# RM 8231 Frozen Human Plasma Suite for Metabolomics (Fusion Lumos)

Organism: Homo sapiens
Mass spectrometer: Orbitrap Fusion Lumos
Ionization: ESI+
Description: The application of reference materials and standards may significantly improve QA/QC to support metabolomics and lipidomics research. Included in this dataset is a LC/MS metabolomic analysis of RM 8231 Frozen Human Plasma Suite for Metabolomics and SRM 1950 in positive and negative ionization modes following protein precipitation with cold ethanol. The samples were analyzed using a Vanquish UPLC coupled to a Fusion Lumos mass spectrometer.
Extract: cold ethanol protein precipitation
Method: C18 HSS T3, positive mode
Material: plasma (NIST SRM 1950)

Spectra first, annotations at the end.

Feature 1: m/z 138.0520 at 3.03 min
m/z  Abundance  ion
138.0540  1000  precursor
110.0592  823  C6H8NO+
94.0280  576  C5H4NO+
80.0489  388  C5H6N+
120.0436  325  C7H6NO+
82.0645  283  C5H8N+
67.0536  282  C5H7+
65.0380  274  C5H5+
91.0535  246
92.0567  232
Feature 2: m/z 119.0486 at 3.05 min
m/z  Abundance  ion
91.0536  1000  C7H7+
65.0382  391  C5H5+
119.0486  152  precursor
Feature 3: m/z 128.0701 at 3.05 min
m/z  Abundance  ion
82.0645  1000  C5H8N+
70.0646  897  C4H8N+
100.0750  649  C5H10NO+
128.0700  433  precursor
55.0539  343  C4H7+
67.0412  143
110.0593  104  C6H8NO+
80.0489  92  C5H6N+
53.0382  84  C4H5+
54.0335  71  C3H4N+
Feature 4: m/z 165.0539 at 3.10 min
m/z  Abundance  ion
95.0484  1000  C6H7O+
125.0483  611
79.0536  604  C6H7+
124.0489  473
149.0224  419  C8H5O3+
84.9590  388
119.0483  353  C8H7O+
97.0538  349
96.0518  328
121.0541  311
Feature 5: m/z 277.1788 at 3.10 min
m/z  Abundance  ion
235.1683  1000  C15H23O2+
57.0694  409  C4H9+
277.1789  398  precursor
179.1055  208  C11H15O2+
219.1369  51  C14H19O2+
81.0691  47  C6H9+
55.0537  46  C4H7+
93.0693  43  C7H9+
235.1954  41
79.0536  41  C6H7+
Feature 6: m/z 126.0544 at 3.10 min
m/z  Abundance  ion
80.0488  1000  C5H6N+
126.0541  329  precursor
108.0436  232  C6H6NO+
53.0382  197  C4H5+
56.0490  139  C3H6N+
70.0646  106  C4H8N+
84.0437  92  C4H6NO+
98.0592  88  C5H8NO+
83.0723  81
81.0328  62  C5H5O+
Feature 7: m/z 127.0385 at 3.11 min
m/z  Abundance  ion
127.0382  1000  precursor
55.0175  503  C3H3O+
53.0382  426  C4H5+
81.0329  248  C5H5O+
71.0486  176  C4H7O+
109.0277  166  C6H5O2+
99.0434  108  C5H7O2+
57.0331  91  C3H5O+
55.0539  75  C4H7+
81.0692  59
Feature 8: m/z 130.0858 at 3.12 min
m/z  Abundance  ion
84.0801  1000  C5H10N+
84.0437  435  C4H6NO+
56.0491  141  C3H6N+
130.0854  102  precursor
55.0538  66  C4H7+
70.0646  43  C4H8N+
103.0536  40
82.0645  31

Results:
1 (138.0520): The ion is C7H8NO2+.
2 (119.0486): The ion is C8H7O+. May be an in-source fragment. Estimated probability 1.00.
3 (128.0701): The ion is C6H10NO2+. Estimated probability 0.99.
4 (165.0539): The ion is C9H9O3+.
5 (277.1788): The ion is C17H25O3+.
6 (126.0544): Likely formula C6H7NO2 ([M+H]+, ion C6H8NO2+). Estimated probability 0.77.
Candidates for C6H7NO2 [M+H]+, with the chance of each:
  12% 4-Aminocatechol, Nc1ccc(O)c(O)c1
  4% 4-iminocyclohexa-1,5-diene-1,3-diol, N=C1C=CC(O)=CC1O
  3% 3-aminobenzene-1,2-diol, Nc1cccc(O)c1O
  81% something else
7 (127.0385): The ion is C6H7O3+. Estimated probability 0.99.
8 (130.0858): The ion is C6H12NO2+.
